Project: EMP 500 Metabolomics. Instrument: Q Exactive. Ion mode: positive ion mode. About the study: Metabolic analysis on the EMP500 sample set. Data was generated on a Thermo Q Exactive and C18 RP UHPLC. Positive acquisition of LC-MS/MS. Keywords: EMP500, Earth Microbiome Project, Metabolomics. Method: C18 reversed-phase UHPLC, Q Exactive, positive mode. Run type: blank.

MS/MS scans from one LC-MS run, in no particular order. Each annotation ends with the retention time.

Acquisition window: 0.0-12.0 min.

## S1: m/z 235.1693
57.0705 18 C4H9+
68.9258 4
88.0218 10
103.0391 8
139.8206 5
179.1069 25 C11H15O2+ loss of C4H8
235.1697 100 precursor
Annotation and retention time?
Likely formula C15H22O2 ([M+H]+, ion C15H23O2+). (p = 0.95). Elutes at 0.1 min.
Structure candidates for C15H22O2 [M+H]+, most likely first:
  3,5-Ditert-butyl-4-hydroxybenzaldehyde, CC(C)(C)c1cc(C=O)cc(C(C)(C)C)c1O: 0.47
  3,5-Di-tert-butylsalicylaldehyde, CC(C)(C)c1cc(C=O)c(O)c(C(C)(C)C)c1: 0.11
  something else: 0.42

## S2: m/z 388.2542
89.0598 100 C4H9O2+
90.0197 6
108.0437 6
110.0742 7
133.0859 50 C6H13O3+
177.1131 11 C8H17O4+
178.2240 6
229.9456 6
333.3748 7
Annotation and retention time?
Octaethylene glycol, OCCOCCOCCOCCOCCOCCOCCOCCO or a close isomer (C16H34O9, [M+NH4]+). (p = 0.91). Elutes at 0.3 min.
Structure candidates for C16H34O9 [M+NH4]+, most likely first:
  Octaethylene glycol, OCCOCCOCCOCCOCCOCCOCCOCCO: 0.45
  something else: 0.55

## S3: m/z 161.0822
54.0343 13 C3H4N+
67.0295 4 C3H3N2+ loss of C5H6N2
68.0499 36 C4H6N+ loss of C4H3N3
69.0452 8 C3H5N2+ loss of C5H4N2
73.0287 9
79.0292 13 C4H3N2+ loss of C4H6N2
92.0495 10 C6H6N+ loss of C2H3N3
93.0449 62 C5H5N2+ loss of C3H4N2
94.0401 4 C4H4N3+ loss of C4H5N
94.0529 6
95.0605 19 C5H7N2+ loss of C3H2N2
96.0444 24
107.0606 3
108.0557 8 C5H6N3+ loss of C3H3N
111.0555 9
119.0605 20 C7H7N2+ loss of CH2N2
120.0557 85 C6H6N3+ loss of C2H3N
121.0639 25 C6H7N3+•
134.0715 16 C7H8N3+ loss of HCN
146.0722 3
161.0824 100 precursor
Which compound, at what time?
The ion is C8H9N4+. (p = 1.00). Elutes at 0.0 min.

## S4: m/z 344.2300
75.9317 4
82.0942 4
89.0598 100 C4H9O2+ from *CCOCCO
107.0633 4
133.0861 38 C6H13O3+ from *CCOCCOCCO
177.1119 19 C8H17O4+ from *CCOCCOCCOCCO
232.9277 8
267.1588 4
269.9113 5
327.2002 21 C14H31O8+ loss of NH3
333.8259 5
Identity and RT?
C14H30O8, seen as [M+NH4]+; assigned to heptaethylene glycol, OCCOCCOCCOCCOCCOCCOCCO. (p = 0.94). Elutes at 0.5 min.
Structure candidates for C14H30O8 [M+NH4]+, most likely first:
  heptaethylene glycol, OCCOCCOCCOCCOCCOCCOCCO: 0.94
  something else: 0.06

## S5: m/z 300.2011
62.0162 5
87.0441 9 C4H7O2+
89.0599 100 C4H9O2+ from *CCOCCO
91.9261 8
133.0862 63 C6H13O3+ from *CCOCCOCCO
177.1111 8
194.9668 7
283.1747 45 C12H27O7+ loss of NH3
Identity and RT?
C12H26O7, seen as [M+NH4]+; assigned to Hexaethylene glycol, OCCOCCOCCOCCOCCOCCO. Class: Organooxygen compounds. (p = 0.93). Elutes at 0.2 min.
Structure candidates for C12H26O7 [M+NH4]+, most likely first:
  Hexaethylene glycol, OCCOCCOCCOCCOCCOCCO: 0.93
  something else: 0.07

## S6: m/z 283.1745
73.0287 12
87.0442 14 C4H7O2+
89.0598 100 C4H9O2+ from *CCOCCO
133.0861 46 C6H13O3+ from *CCOCCOCCO
177.1125 4 C8H17O4+ from *CCOCCOCCOCCO
239.1486 19 C10H23O6+ loss of C2H4O
Which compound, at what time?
C12H26O7, seen as [M+H]+. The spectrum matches Hexaethylene glycol, O(CCOCCOCCO)CCOCCOCCO (MSI level 2). Compound class: Organooxygen compounds. Elutes at 0.2 min.

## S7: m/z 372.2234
51.0222 4
61.9789 5
73.0287 39 C3H5O2+
89.0598 100 C4H9O2+
91.0574 9
100.9653 6
117.1431 5
133.0862 61 C6H13O3+
159.0690 5
172.8593 5
177.1128 10 C8H17O4+
327.2014 29 C14H31O8+ loss of CH3NO
Which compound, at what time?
Likely formula C15H30O9 ([M+NH4]+, ion C15H34NO9+). Class: Carboxylic acids and derivatives. (p = 0.97). Elutes at 0.2 min.
Structure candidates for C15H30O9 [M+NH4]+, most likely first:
  O=COCCOCCOCCOCCOCCOCCOCCO (in silico): 0.22
  O=C(O)CCOCCOCCOCCOCCOCCOCCO: 0.05
  something else: 0.73

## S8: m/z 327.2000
73.0290 15 C3H5O2+
80.9482 4
87.0442 13 C4H7O2+
89.0598 100 C4H9O2+ from *CCOCCO
109.0330 4
110.1215 3
133.0860 58 C6H13O3+ from *CCOCCOCCO
177.1128 7 C8H17O4+ from *CCOCCOCCOCCO
233.2259 3
283.1751 20 C12H27O7+ loss of C2H4O
284.1647 4
292.7722 4
Annotation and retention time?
C14H30O8, seen as [M+H]+; assigned to heptaethylene glycol, OCCOCCOCCOCCOCCOCCOCCO. Class: Organooxygen compounds. (p = 0.99). Elutes at 0.4 min.
Structure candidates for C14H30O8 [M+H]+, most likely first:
  heptaethylene glycol, OCCOCCOCCOCCOCCOCCOCCO: 0.99
  something else: 0.01
